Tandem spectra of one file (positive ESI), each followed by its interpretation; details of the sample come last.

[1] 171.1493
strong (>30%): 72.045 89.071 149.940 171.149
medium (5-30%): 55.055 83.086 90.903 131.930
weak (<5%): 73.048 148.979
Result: Ion C9H19N2O+, likely [M+H]+ of C9H18N2O; structure open. Estimated probability 0.95. Elutes at 5.4 min.
Annotated peaks: 171.149: C9H19N2O+ (precursor); 89.071: C3H9N2O+ (loss of C6H10); 83.086: C6H11+ (loss of C3H8N2O); 72.045: C3H6NO+ (loss of C6H13N); 55.055: C4H7+

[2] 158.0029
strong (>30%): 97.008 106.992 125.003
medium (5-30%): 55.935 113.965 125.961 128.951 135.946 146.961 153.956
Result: No annotation. Elutes at 3.0 min.

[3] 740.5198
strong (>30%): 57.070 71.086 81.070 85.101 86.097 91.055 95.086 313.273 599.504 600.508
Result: Ion formula C41H75NO8P+; adduct and structure open. Estimated probability 1.00. Elutes at 5.1 min.
Annotated peaks: 599.504: C39H67O4+; 313.273: C19H37O3+; 95.086: C7H11+; 91.055: C7H7+; 86.097: C5H12N+; 85.101: C6H13+; 81.070: C6H9+; 71.086: C5H11+; 57.070: C4H9+

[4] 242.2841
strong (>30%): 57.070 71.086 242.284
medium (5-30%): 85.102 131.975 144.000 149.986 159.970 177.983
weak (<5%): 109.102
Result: Ion formula C16H36N+; adduct and structure open. Class: Organonitrogen compounds. Estimated probability 1.00. Elutes at 4.9 min.
Annotated peaks: 242.284: C16H36N+ (precursor); 85.102: C6H13+; 71.086: C5H11+; 57.070: C4H9+

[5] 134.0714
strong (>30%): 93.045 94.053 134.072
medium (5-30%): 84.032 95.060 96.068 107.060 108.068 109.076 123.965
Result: Ion formula C7H8N3+; adduct and structure open. Estimated probability 1.00. Elutes at 5.8 min.
Annotated peaks: 134.072: C7H8N3+ (precursor); 108.068: C6H8N2+•; 107.060: C6H7N2+ (loss of HCN); 95.060: C5H7N2+ (loss of C2HN); 94.053: C5H6N2+•; 93.045: C5H5N2+ (loss of C2H3N)

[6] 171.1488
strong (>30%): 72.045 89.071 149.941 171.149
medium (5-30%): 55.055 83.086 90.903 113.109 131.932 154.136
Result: Ion C9H19N2O+, likely [M+H]+ of C9H18N2O; structure open. Estimated probability 0.95. Elutes at 5.6 min.
Annotated peaks: 171.149: C9H19N2O+ (precursor); 113.109: C6H13N2+ (loss of C3H6O); 89.071: C3H9N2O+ (loss of C6H10); 83.086: C6H11+ (loss of C3H8N2O); 72.045: C3H6NO+ (loss of C6H13N); 55.055: C4H7+

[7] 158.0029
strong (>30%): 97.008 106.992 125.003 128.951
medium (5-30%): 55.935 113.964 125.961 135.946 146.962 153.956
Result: Unassigned. Elutes at 1.9 min.

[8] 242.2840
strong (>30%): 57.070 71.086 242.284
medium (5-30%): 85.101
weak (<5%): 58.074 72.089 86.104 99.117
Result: Ion formula C16H36N+; adduct and structure open. Estimated probability 1.00. Elutes at 5.2 min.
Annotated peaks: 242.284: C16H36N+ (precursor); 85.101: C6H13+; 71.086: C5H11+; 57.070: C4H9+

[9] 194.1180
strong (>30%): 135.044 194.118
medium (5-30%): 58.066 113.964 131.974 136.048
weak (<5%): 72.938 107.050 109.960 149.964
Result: Ion formula C11H16NO2+; adduct and structure open. Estimated probability 0.92. Elutes at 4.5 min.
Annotated peaks: 194.118: C11H16NO2+ (precursor); 135.044: C8H7O2+ (loss of C3H9N); 58.066: C3H8N+
Ranked candidates for C11H16NO2 [M]+: (4-carboxyphenyl)methyl-trimethylazanium, C[N+](C)(C)Cc1ccc(C(=O)O)cc1, p=0.22; (3-carboxyphenyl)methyl-trimethylazanium, C[N+](C)(C)Cc1cccc(C(=O)O)c1, p=0.06; something else, p=0.72

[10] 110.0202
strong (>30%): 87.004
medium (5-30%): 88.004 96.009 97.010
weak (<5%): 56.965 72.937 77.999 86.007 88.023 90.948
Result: Not annotated. Elutes at 3.9 min.

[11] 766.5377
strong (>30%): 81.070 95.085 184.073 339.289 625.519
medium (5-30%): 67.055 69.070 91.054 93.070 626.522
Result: Ion formula C43H77NO8P+; adduct and structure open. Class: Glycerophospholipids. Estimated probability 0.93. Elutes at 5.7 min.
Annotated peaks: 339.289: C21H39O3+; 184.073: C5H15NO4P+; 95.085: C7H11+; 93.070: C7H9+; 91.054: C7H7+; 81.070: C6H9+; 69.070: C5H9+; 67.055: C5H7+

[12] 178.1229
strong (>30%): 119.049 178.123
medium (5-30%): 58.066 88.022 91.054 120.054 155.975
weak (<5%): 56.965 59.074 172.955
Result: Ion formula C11H16NO+; adduct and structure open. Estimated probability 1.00. Elutes at 4.4 min.
Annotated peaks: 178.123: C11H16NO+ (precursor); 119.049: C8H7O+ (loss of C3H9N); 91.054: C7H7+ (loss of C4H9NO); 58.066: C3H8N+
Ranked candidates for C11H16NO [M]+: (3-formylphenyl)methyl-trimethylazanium, C[N+](C)(C)Cc1cccc(C=O)c1, p=0.34; (2-formylphenyl)methyl-trimethylazanium, C[N+](C)(C)Cc1ccccc1C=O, p=0.27; trimethyl(phenacyl)azanium, C[N+](C)(C)CC(=O)c1ccccc1, p=0.16; (4-formylphenyl)methyl-trimethylazanium, C[N+](C)(C)Cc1ccc(C=O)cc1, p=0.04; something else, p=0.19

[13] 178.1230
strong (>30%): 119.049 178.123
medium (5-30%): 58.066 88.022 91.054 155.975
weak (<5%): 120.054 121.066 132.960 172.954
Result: Ion formula C11H16NO+; adduct and structure open. Estimated probability 1.00. Elutes at 4.7 min.
Annotated peaks: 178.123: C11H16NO+ (precursor); 119.049: C8H7O+ (loss of C3H9N); 91.054: C7H7+ (loss of C4H9NO); 58.066: C3H8N+
Ranked candidates for C11H16NO [M]+: (3-formylphenyl)methyl-trimethylazanium, C[N+](C)(C)Cc1cccc(C=O)c1, p=0.34; (2-formylphenyl)methyl-trimethylazanium, C[N+](C)(C)Cc1ccccc1C=O, p=0.27; trimethyl(phenacyl)azanium, C[N+](C)(C)CC(=O)c1ccccc1, p=0.16; (4-formylphenyl)methyl-trimethylazanium, C[N+](C)(C)Cc1ccc(C=O)cc1, p=0.04; something else, p=0.19

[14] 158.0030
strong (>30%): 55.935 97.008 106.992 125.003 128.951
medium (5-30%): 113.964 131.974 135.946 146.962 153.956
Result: Not annotated. Elutes at 3.6 min.

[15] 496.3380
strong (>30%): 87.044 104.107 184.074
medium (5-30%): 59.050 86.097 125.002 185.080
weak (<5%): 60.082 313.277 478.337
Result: [M+H]+ of LPC 16:0, C24H50NO7P (rule-based lipid annotation). Branching and the place of the chain on the backbone are not determined. Elutes at 5.0 min.
Annotated peaks: 184.074: C5H15NO4P+; 104.107: C5H14NO+; 87.044: C4H7O2+; 86.097: C5H12N+; 59.050: C3H7O+

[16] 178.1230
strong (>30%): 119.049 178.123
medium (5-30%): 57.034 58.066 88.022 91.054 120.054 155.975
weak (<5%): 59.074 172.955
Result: Ion formula C11H16NO+; adduct and structure open. Estimated probability 1.00. Elutes at 4.6 min.
Annotated peaks: 178.123: C11H16NO+ (precursor); 119.049: C8H7O+ (loss of C3H9N); 91.054: C7H7+ (loss of C4H9NO); 58.066: C3H8N+; 57.034: C3H5O+
Ranked candidates for C11H16NO [M]+: (3-formylphenyl)methyl-trimethylazanium, C[N+](C)(C)Cc1cccc(C=O)c1, p=0.34; (2-formylphenyl)methyl-trimethylazanium, C[N+](C)(C)Cc1ccccc1C=O, p=0.27; trimethyl(phenacyl)azanium, C[N+](C)(C)CC(=O)c1ccccc1, p=0.16; (4-formylphenyl)methyl-trimethylazanium, C[N+](C)(C)Cc1ccc(C=O)cc1, p=0.04; something else, p=0.19

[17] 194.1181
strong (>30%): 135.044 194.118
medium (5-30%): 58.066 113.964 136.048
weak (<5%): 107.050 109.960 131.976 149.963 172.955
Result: Ion formula C11H16NO2+; adduct and structure open. Estimated probability 0.99. Elutes at 2.8 min.
Annotated peaks: 194.118: C11H16NO2+ (precursor); 135.044: C8H7O2+ (loss of C3H9N); 107.050: C7H7O+ (loss of C4H9NO); 58.066: C3H8N+
Ranked candidates for C11H16NO2 [M]+: (4-carboxyphenyl)methyl-trimethylazanium, C[N+](C)(C)Cc1ccc(C(=O)O)cc1, p=0.15; C[N+](C)(C)CC(=O)c1ccc(O)cc1 (in silico), p=0.07; something else, p=0.78

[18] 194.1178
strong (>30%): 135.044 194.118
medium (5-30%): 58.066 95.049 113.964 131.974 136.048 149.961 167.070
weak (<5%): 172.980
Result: Ion formula C11H16NO2+; adduct and structure open. Estimated probability 0.92. Elutes at 5.2 min.
Annotated peaks: 194.118: C11H16NO2+ (precursor); 135.044: C8H7O2+ (loss of C3H9N); 95.049: C6H7O+ (loss of C5H9NO); 58.066: C3H8N+
Ranked candidates for C11H16NO2 [M]+: (4-carboxyphenyl)methyl-trimethylazanium, C[N+](C)(C)Cc1ccc(C(=O)O)cc1, p=0.22; (3-carboxyphenyl)methyl-trimethylazanium, C[N+](C)(C)Cc1cccc(C(=O)O)c1, p=0.06; something else, p=0.72

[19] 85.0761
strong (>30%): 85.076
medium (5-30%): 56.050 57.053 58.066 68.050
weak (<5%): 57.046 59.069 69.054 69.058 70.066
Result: Ion formula C4H9N2+; adduct and structure open. Estimated probability 0.92. Elutes at 5.7 min.
Annotated peaks: 85.076: C4H9N2+ (precursor); 68.050: C4H6N+ (loss of NH3); 58.066: C3H8N+ (loss of HCN); 57.046: C2H5N2+ (loss of C2H4); 56.050: C3H6N+ (loss of CH3N)

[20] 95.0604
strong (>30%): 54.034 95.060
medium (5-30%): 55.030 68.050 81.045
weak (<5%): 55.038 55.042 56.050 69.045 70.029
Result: Ion formula C5H7N2+; adduct and structure open. Estimated probability 0.92. Elutes at 5.8 min.
Annotated peaks: 95.060: C5H7N2+ (precursor); 81.045: C4H5N2+ (loss of CH2); 69.045: C3H5N2+ (loss of C2H2); 68.050: C4H6N+ (loss of HCN); 56.050: C3H6N+ (loss of C2HN); 55.030: C2H3N2+ (loss of C3H4); 54.034: C3H4N+ (loss of C2H3N)

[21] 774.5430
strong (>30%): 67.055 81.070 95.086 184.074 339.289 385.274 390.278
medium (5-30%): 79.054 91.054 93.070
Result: Ion formula C45H77NO7P+; adduct and structure open. Estimated probability 0.98. Elutes at 5.2 min.
Annotated peaks: 339.289: C21H39O3+; 184.074: C5H15NO4P+; 95.086: C7H11+; 93.070: C7H9+; 91.054: C7H7+; 81.070: C6H9+; 79.054: C6H7+; 67.055: C5H7+

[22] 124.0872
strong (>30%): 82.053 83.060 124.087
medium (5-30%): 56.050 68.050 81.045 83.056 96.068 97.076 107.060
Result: Ion formula C6H10N3+; adduct and structure open. Estimated probability 1.00. Elutes at 5.7 min.
Annotated peaks: 124.087: C6H10N3+ (precursor); 107.060: C6H7N2+ (loss of NH3); 97.076: C5H9N2+ (loss of HCN); 83.060: C4H7N2+ (loss of C2H3N); 81.045: C4H5N2+ (loss of C2H5N); 68.050: C4H6N+ (loss of C2H4N2); 56.050: C3H6N+ (loss of C3H4N2)

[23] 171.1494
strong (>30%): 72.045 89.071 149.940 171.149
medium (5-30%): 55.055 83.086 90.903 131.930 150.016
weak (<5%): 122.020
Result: Ion C9H19N2O+, likely [M+H]+ of C9H18N2O; structure open. Estimated probability 0.94. Elutes at 5.2 min.
Annotated peaks: 171.149: C9H19N2O+ (precursor); 89.071: C3H9N2O+ (loss of C6H10); 83.086: C6H11+ (loss of C3H8N2O); 72.045: C3H6NO+ (loss of C6H13N); 55.055: C4H7+

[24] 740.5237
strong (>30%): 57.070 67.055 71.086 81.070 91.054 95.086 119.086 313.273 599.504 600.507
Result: Ion formula C41H75NO8P+; adduct and structure open. Estimated probability 1.00. Elutes at 5.3 min.
Annotated peaks: 599.504: C39H67O4+; 313.273: C19H37O3+; 119.086: C9H11+; 95.086: C7H11+; 91.054: C7H7+; 81.070: C6H9+; 71.086: C5H11+; 67.055: C5H7+; 57.070: C4H9+

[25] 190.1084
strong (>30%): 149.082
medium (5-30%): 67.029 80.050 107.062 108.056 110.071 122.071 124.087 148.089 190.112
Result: Ion formula C9H12N5+; adduct and structure open. Estimated probability 0.99. Elutes at 5.8 min.
Annotated peaks: 149.082: C7H9N4+ (loss of C2H3N); 124.087: C6H10N3+ (loss of C3H2N2); 122.071: C6H8N3+ (loss of C3H4N2); 110.071: C5H8N3+ (loss of C4H4N2); 108.056: C5H6N3+ (loss of C4H6N2); 107.062: C6H7N2+ (loss of C3H5N3); 80.050: C5H6N+; 67.029: C3H3N2+

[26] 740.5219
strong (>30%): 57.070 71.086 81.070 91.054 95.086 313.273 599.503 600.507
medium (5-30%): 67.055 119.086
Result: Ion formula C41H75NO8P+; adduct and structure open. Class: Glycerophospholipids. Estimated probability 1.00. Elutes at 5.4 min.
Annotated peaks: 599.503: C39H67O4+; 313.273: C19H37O3+; 119.086: C9H11+; 95.086: C7H11+; 91.054: C7H7+; 81.070: C6H9+; 71.086: C5H11+; 67.055: C5H7+; 57.070: C4H9+

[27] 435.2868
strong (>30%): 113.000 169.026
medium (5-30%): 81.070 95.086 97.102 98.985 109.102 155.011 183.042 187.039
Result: Ion C22H44O6P+, likely [M+H]+ of C22H43O6P; structure open. Estimated probability 0.95. Elutes at 5.1 min.
Annotated peaks: 183.042: C5H12O5P+; 169.026: C4H10O5P+; 155.011: C3H8O5P+; 113.000: CH6O4P+; 109.102: C8H13+; 98.985: H4O4P+; 97.102: C7H13+; 95.086: C7H11+; 81.070: C6H9+
Ranked candidates for C22H43O6P [M+H]+: CCCCCCCCC=CCCCCCCC=COCC(O)COP(=O)(O)OC (in silico), p=0.15; something else, p=0.85

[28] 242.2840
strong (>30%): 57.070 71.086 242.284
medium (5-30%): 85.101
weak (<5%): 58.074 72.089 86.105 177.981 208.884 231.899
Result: Ion formula C16H36N+; adduct and structure open. Estimated probability 1.00. Elutes at 5.6 min.
Annotated peaks: 242.284: C16H36N+ (precursor); 85.101: C6H13+; 71.086: C5H11+; 57.070: C4H9+

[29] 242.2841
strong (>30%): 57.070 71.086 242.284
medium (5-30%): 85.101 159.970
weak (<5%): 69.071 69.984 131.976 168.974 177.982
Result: Ion formula C16H36N+; adduct and structure open. Estimated probability 1.00. Elutes at 5.1 min.
Annotated peaks: 242.284: C16H36N+ (precursor); 85.101: C6H13+; 71.086: C5H11+; 57.070: C4H9+

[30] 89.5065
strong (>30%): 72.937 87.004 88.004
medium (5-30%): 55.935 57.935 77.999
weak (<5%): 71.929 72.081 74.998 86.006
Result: Unassigned. Elutes at 5.7 min.

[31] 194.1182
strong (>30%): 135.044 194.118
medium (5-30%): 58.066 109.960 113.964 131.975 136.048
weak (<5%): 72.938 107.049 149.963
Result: Ion formula C11H16NO2+; adduct and structure open. Estimated probability 0.99. Elutes at 4.0 min.
Annotated peaks: 194.118: C11H16NO2+ (precursor); 135.044: C8H7O2+ (loss of C3H9N); 107.049: C7H7O+ (loss of C4H9NO); 58.066: C3H8N+
Ranked candidates for C11H16NO2 [M]+: (4-carboxyphenyl)methyl-trimethylazanium, C[N+](C)(C)Cc1ccc(C(=O)O)cc1, p=0.15; C[N+](C)(C)CC(=O)c1ccc(O)cc1 (in silico), p=0.07; something else, p=0.78

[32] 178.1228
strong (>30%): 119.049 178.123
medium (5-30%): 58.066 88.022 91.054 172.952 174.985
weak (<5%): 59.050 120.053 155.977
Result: Ion formula C11H16NO+; adduct and structure open. Estimated probability 1.00. Elutes at 2.8 min.
Annotated peaks: 178.123: C11H16NO+ (precursor); 119.049: C8H7O+ (loss of C3H9N); 91.054: C7H7+ (loss of C4H9NO); 59.050: C3H7O+; 58.066: C3H8N+
Ranked candidates for C11H16NO [M]+: (3-formylphenyl)methyl-trimethylazanium, C[N+](C)(C)Cc1cccc(C=O)c1, p=0.34; (2-formylphenyl)methyl-trimethylazanium, C[N+](C)(C)Cc1ccccc1C=O, p=0.27; trimethyl(phenacyl)azanium, C[N+](C)(C)CC(=O)c1ccccc1, p=0.16; (4-formylphenyl)methyl-trimethylazanium, C[N+](C)(C)Cc1ccc(C=O)cc1, p=0.04; something else, p=0.19

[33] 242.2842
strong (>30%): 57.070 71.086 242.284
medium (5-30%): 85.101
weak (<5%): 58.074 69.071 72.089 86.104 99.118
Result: Ion formula C16H36N+; adduct and structure open. Estimated probability 1.00. Elutes at 5.4 min.
Annotated peaks: 242.284: C16H36N+ (precursor); 85.101: C6H13+; 71.086: C5H11+; 57.070: C4H9+

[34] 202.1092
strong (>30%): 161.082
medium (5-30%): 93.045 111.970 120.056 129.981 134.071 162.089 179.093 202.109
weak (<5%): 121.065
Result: Ion formula C10H12N5+; adduct and structure open. Estimated probability 0.99. Elutes at 5.7 min.
Annotated peaks: 202.109: C10H12N5+ (precursor); 161.082: C8H9N4+ (loss of C2H3N); 134.071: C7H8N3+ (loss of C3H4N2); 120.056: C6H6N3+ (loss of C4H6N2); 93.045: C5H5N2+

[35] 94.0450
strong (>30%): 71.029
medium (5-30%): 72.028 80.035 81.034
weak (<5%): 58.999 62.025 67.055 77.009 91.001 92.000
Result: No annotation. Elutes at 5.1 min.

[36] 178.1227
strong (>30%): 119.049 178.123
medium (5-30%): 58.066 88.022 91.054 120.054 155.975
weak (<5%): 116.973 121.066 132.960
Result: Ion formula C11H16NO+; adduct and structure open. Estimated probability 1.00. Elutes at 5.1 min.
Annotated peaks: 178.123: C11H16NO+ (precursor); 119.049: C8H7O+ (loss of C3H9N); 91.054: C7H7+ (loss of C4H9NO); 58.066: C3H8N+
Ranked candidates for C11H16NO [M]+: (3-formylphenyl)methyl-trimethylazanium, C[N+](C)(C)Cc1cccc(C=O)c1, p=0.34; (2-formylphenyl)methyl-trimethylazanium, C[N+](C)(C)Cc1ccccc1C=O, p=0.27; trimethyl(phenacyl)azanium, C[N+](C)(C)CC(=O)c1ccccc1, p=0.16; (4-formylphenyl)methyl-trimethylazanium, C[N+](C)(C)Cc1ccc(C=O)cc1, p=0.04; something else, p=0.19

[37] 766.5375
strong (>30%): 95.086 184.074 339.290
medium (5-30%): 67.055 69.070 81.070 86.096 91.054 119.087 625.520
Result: Ion formula C43H77NO8P+; adduct and structure open. Estimated probability 0.93. Elutes at 5.1 min.
Annotated peaks: 625.520: C41H69O4+; 339.290: C21H39O3+; 184.074: C5H15NO4P+; 95.086: C7H11+; 91.054: C7H7+; 86.096: C5H12N+; 81.070: C6H9+; 69.070: C5H9+; 67.055: C5H7+

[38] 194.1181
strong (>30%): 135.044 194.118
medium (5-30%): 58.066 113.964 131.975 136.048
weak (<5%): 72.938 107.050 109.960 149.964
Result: Ion formula C11H16NO2+; adduct and structure open. Estimated probability 0.92. Elutes at 4.7 min.
Annotated peaks: 194.118: C11H16NO2+ (precursor); 135.044: C8H7O2+ (loss of C3H9N); 107.050: C7H7O+ (loss of C4H9NO); 58.066: C3H8N+
Ranked candidates for C11H16NO2 [M]+: (4-carboxyphenyl)methyl-trimethylazanium, C[N+](C)(C)Cc1ccc(C(=O)O)cc1, p=0.22; (3-carboxyphenyl)methyl-trimethylazanium, C[N+](C)(C)Cc1cccc(C(=O)O)c1, p=0.06; something else, p=0.72

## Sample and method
Organism or sample type: Mus musculus
Instrument: Q-Exactive
Preparation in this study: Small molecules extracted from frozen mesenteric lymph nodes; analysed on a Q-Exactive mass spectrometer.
Material: mesenteric lymph node
Medium: high-fat diet
Latitude and longitude as deposited: 32.84 N, 117.26 W
Genotype: LDLR knockout
Time: 8 weeks
Treatment: room air control
Title: Mouse Mesenteric Lymph Node Metabolites
Tags: Mouse, Lymph Node
